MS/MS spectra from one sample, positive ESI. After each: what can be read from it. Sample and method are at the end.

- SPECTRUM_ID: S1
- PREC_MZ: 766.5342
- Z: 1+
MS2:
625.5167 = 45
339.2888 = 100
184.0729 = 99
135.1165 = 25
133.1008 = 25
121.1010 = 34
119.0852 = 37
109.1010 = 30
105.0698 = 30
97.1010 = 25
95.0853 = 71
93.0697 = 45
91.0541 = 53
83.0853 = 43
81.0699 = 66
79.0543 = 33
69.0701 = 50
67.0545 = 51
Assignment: Ion formula C43H77NO8P+; adduct and structure open. Class: Glycerophospholipids. tR 646 s.
Assigned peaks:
  67.0545 = C5H7+
  69.0701 = C5H9+
  79.0543 = C6H7+
  81.0699 = C6H9+
  83.0853 = C6H11+
  91.0541 = C7H7+
  93.0697 = C7H9+
  95.0853 = C7H11+
  97.1010 = C7H13+
  105.0698 = C8H9+
  109.1010 = C8H13+
  119.0852 = C9H11+
  121.1010 = C9H13+
  133.1008 = C10H13+
  135.1165 = C10H15+
  184.0729 = C5H15NO4P+
  339.2888 = C21H39O3+
  625.5167 = C41H69O4+

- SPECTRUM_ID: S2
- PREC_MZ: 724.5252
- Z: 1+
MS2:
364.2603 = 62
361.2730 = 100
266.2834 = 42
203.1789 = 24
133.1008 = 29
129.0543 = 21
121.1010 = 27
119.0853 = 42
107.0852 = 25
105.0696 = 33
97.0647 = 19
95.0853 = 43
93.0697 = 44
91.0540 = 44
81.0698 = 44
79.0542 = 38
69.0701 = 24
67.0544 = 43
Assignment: Ion formula C41H75NO7P+; adduct and structure open. Class: Glycerophospholipids. tR 653 s.
Assigned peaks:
  67.0544 = C5H7+
  69.0701 = C5H9+
  79.0542 = C6H7+
  81.0698 = C6H9+
  91.0540 = C7H7+
  93.0697 = C7H9+
  95.0853 = C7H11+
  97.0647 = C6H9O+
  105.0696 = C8H9+
  107.0852 = C8H11+
  119.0853 = C9H11+
  121.1010 = C9H13+
  129.0543 = C6H9O3+
  133.1008 = C10H13+
  203.1789 = C15H23+
  266.2834 = C18H36N+
  361.2730 = C23H37O3+
  364.2603 = C18H39NO4P+

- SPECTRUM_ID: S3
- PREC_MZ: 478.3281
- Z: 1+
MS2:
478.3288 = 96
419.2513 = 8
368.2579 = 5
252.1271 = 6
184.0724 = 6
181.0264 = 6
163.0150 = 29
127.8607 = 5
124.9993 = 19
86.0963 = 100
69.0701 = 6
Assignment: [M+H-H2O]+ of LPC 16:0, C24H50NO7P. tR 887 s.
Assigned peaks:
  69.0701 = C5H9+
  86.0963 = C5H12N+
  124.9993 = C2H6O4P+
  163.0150 = C5H8O4P+
  181.0264 = C5H10O5P+
  184.0724 = C5H15NO4P+
  478.3288 = C24H49NO6P+ precursor

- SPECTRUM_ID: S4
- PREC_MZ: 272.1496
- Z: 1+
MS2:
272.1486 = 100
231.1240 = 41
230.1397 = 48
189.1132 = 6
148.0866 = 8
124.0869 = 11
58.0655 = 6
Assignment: Formula only (level 4): C14H17N5O, [M+H]+. tR 842 s.
Assigned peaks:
  58.0655 = C3H8N+
  124.0869 = C6H10N3+
  148.0866 = C8H10N3+
  189.1132 = C10H13N4+ (loss of C4H5NO)
  230.1397 = C12H16N5+ (loss of C2H2O)
  231.1240 = C12H15N4O+ (loss of C2H3N)
  272.1486 = C14H18N5O+ precursor

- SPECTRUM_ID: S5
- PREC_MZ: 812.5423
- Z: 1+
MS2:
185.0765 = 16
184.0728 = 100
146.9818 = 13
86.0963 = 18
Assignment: Ion formula C44H79NO10P+; adduct and structure open. Class: Glycerophospholipids. tR 344 s.
Assigned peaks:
  86.0963 = C5H12N+
  184.0728 = C5H15NO4P+

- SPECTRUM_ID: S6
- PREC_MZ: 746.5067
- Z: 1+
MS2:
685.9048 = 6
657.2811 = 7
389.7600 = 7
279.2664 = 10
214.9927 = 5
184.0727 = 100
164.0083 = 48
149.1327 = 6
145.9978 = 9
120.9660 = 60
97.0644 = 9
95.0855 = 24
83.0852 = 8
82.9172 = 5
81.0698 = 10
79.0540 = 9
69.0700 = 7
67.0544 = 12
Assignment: Ion formula C41H74NNaO7P+; adduct and structure open. Class: Glycerophospholipids. Another ion of the same compound would help confirm this. tR 651 s.
Assigned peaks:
  67.0544 = C5H7+
  69.0700 = C5H9+
  79.0540 = C6H7+
  81.0698 = C6H9+
  83.0852 = C6H11+
  95.0855 = C7H11+
  97.0644 = C6H9O+
  145.9978 = C2H6NNaO3P+
  149.1327 = C11H17+
  164.0083 = C2H8NNaO4P+
  279.2664 = C17H36NaO+

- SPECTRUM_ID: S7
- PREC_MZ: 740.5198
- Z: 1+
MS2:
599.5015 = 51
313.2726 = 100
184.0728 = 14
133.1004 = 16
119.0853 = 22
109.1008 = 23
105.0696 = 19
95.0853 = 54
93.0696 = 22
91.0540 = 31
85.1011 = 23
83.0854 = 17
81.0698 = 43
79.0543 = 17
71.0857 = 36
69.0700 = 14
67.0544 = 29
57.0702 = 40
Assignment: Ion formula C41H75NO8P+; adduct and structure open. Class: Glycerophospholipids. tR 626 s.
Assigned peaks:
  57.0702 = C4H9+
  67.0544 = C5H7+
  69.0700 = C5H9+
  71.0857 = C5H11+
  79.0543 = C6H7+
  81.0698 = C6H9+
  83.0854 = C6H11+
  85.1011 = C6H13+
  91.0540 = C7H7+
  93.0696 = C7H9+
  95.0853 = C7H11+
  105.0696 = C8H9+
  109.1008 = C8H13+
  119.0853 = C9H11+
  133.1004 = C10H13+
  184.0728 = C5H15NO4P+
  313.2726 = C19H37O3+
  599.5015 = C39H67O4+

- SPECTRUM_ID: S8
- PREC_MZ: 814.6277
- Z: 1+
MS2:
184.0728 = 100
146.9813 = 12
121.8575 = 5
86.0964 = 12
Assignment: Ion C46H89NO8P+, likely [M+H]+ of C46H88NO8P; structure open. Class: Glycerophospholipids. tR 337 s.
Assigned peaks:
  86.0964 = C5H12N+
  184.0728 = C5H15NO4P+

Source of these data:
Mass spectrometer: Q Exactive
Run type: blank
Dataset: ABX 3D Mouse Plates 22-28
Tags: 3DMouse
